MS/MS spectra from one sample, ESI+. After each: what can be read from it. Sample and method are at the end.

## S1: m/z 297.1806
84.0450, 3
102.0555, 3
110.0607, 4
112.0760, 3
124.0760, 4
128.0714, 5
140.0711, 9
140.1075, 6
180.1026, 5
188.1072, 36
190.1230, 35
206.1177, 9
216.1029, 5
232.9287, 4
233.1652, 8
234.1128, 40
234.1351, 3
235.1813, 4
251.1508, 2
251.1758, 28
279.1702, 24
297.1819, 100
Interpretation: Ion formula C15H25N2O4+; adduct and structure open. (p = 0.99). RT = 1.1 min.
Assigned peaks: m/z 84.0450 C4H6NO+ | m/z 102.0555 C4H8NO2+ loss of C11H17NO2 | m/z 110.0607 C6H8NO+ loss of C9H17NO3 | m/z 112.0760 C6H10NO+ loss of C9H15NO3 | m/z 124.0760 C7H10NO+ loss of C8H15NO3 | m/z 128.0714 C6H10NO2+ loss of C9H15NO2 | m/z 140.0711 C7H10NO2+ loss of C8H15NO2 | m/z 140.1075 C8H14NO+ loss of C7H11NO3 | m/z 180.1026 C10H14NO2+ loss of C5H11NO2 | m/z 188.1072 C12H14NO+ loss of C3H11NO3 | m/z 190.1230 C12H16NO+ loss of C3H9NO3 | m/z 206.1177 C12H16NO2+ loss of C3H9NO2 | m/z 216.1029 C13H14NO2+ loss of C2H11NO2 | m/z 233.1652 C14H21N2O+ loss of CH2O2 + H2O | m/z 234.1128 C13H16NO3+ loss of C2H9NO | m/z 235.1813 C14H23N2O+ loss of CH2O3 | m/z 251.1758 C14H23N2O2+ loss of CH2O2 | m/z 297.1819 C15H25N2O4+ precursor

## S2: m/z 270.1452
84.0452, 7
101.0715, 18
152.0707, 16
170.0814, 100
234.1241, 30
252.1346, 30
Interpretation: C12H20N3O4+ fits the precursor and fragments; [M+H]+ of C12H19N3O4. Structure not assigned. RT = 1.0 min.
Assigned peaks: m/z 84.0452 C4H6NO+ loss of C8H14N2O3 | m/z 101.0715 C4H9N2O+ loss of C8H11NO3 | m/z 152.0707 C8H10NO2+ loss of C4H10N2O2 | m/z 170.0814 C8H12NO3+ loss of C4H8N2O | m/z 234.1241 C12H16N3O2+ loss of 2 H2O | m/z 252.1346 C12H18N3O3+ loss of H2O

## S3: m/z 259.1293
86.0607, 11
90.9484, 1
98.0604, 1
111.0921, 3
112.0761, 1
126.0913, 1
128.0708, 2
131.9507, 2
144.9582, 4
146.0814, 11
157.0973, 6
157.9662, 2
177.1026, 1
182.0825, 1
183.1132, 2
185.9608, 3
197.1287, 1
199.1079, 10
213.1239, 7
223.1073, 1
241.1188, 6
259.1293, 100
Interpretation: Ion C11H19N2O5+, likely [M+H]+ of C11H18N2O5; structure open. Likely class: Carboxylic acids and derivatives. (p = 0.92). RT = 0.8 min.
Assigned peaks: m/z 86.0607 C4H8NO+ loss of C7H11NO4 | m/z 98.0604 C5H8NO+ loss of C6H11NO4 | m/z 111.0921 C6H11N2+ loss of C5H8O5 | m/z 112.0761 C6H10NO+ loss of C5H9NO4 | m/z 126.0913 C7H12NO+ loss of C4H7NO4 | m/z 128.0708 C6H10NO2+ loss of C5H9NO3 | m/z 146.0814 C6H12NO3+ loss of C5H7NO2 | m/z 157.0973 C7H13N2O2+ loss of C4H6O3 | m/z 177.1026 C10H13N2O+ loss of CH6O4 | m/z 182.0825 C9H12NO3+ loss of C2H7NO2 | m/z 183.1132 C9H15N2O2+ loss of C2H4O3 | m/z 197.1287 C10H17N2O2+ loss of CH2O3 | m/z 199.1079 C9H15N2O3+ loss of C2H4O2 | m/z 213.1239 C10H17N2O3+ loss of CH2O2 | m/z 241.1188 C11H17N2O4+ loss of H2O | m/z 259.1293 C11H19N2O5+ precursor

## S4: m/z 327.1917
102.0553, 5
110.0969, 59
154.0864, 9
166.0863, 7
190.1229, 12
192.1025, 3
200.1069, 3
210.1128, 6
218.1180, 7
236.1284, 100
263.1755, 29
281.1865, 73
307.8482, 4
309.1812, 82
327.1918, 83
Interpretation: Ion C16H27N2O5+, likely [M+H]+ of C16H26N2O5; structure open. (p = 0.87). RT = 1.3 min.
Assigned peaks: m/z 102.0553 C4H8NO2+ | m/z 110.0969 C7H12N+ | m/z 154.0864 C8H12NO2+ loss of C8H15NO3 | m/z 166.0863 C9H12NO2+ loss of C7H15NO3 | m/z 190.1229 C12H16NO+ loss of C4H11NO4 | m/z 210.1128 C11H16NO3+ loss of C5H11NO2 | m/z 218.1180 C13H16NO2+ loss of C3H11NO3 | m/z 236.1284 C13H18NO3+ loss of C3H9NO2 | m/z 263.1755 C15H23N2O2+ loss of CH2O2 + H2O | m/z 281.1865 C15H25N2O3+ loss of CH2O2 | m/z 309.1812 C16H25N2O4+ loss of H2O | m/z 327.1918 C16H27N2O5+ precursor

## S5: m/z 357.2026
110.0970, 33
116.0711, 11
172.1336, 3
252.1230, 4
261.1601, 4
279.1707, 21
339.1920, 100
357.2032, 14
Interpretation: Formula only (level 4): C17H28N2O6, [M+H]+. RT = 1.0 min.
Assigned peaks: m/z 110.0970 C7H12N+ | m/z 116.0711 C5H10NO2+ | m/z 279.1707 C15H23N2O3+ loss of C2H6O3 | m/z 339.1920 C17H27N2O5+ loss of H2O | m/z 357.2032 C17H29N2O6+ precursor

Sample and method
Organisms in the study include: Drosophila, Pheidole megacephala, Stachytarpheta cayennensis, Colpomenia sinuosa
MS platform: Q Exactive
Extract: methanol (100%)
Material: seawater dissolved organic matter
Method: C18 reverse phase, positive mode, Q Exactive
Latitude and longitude as deposited: 21.63 N, 158.04 W
Data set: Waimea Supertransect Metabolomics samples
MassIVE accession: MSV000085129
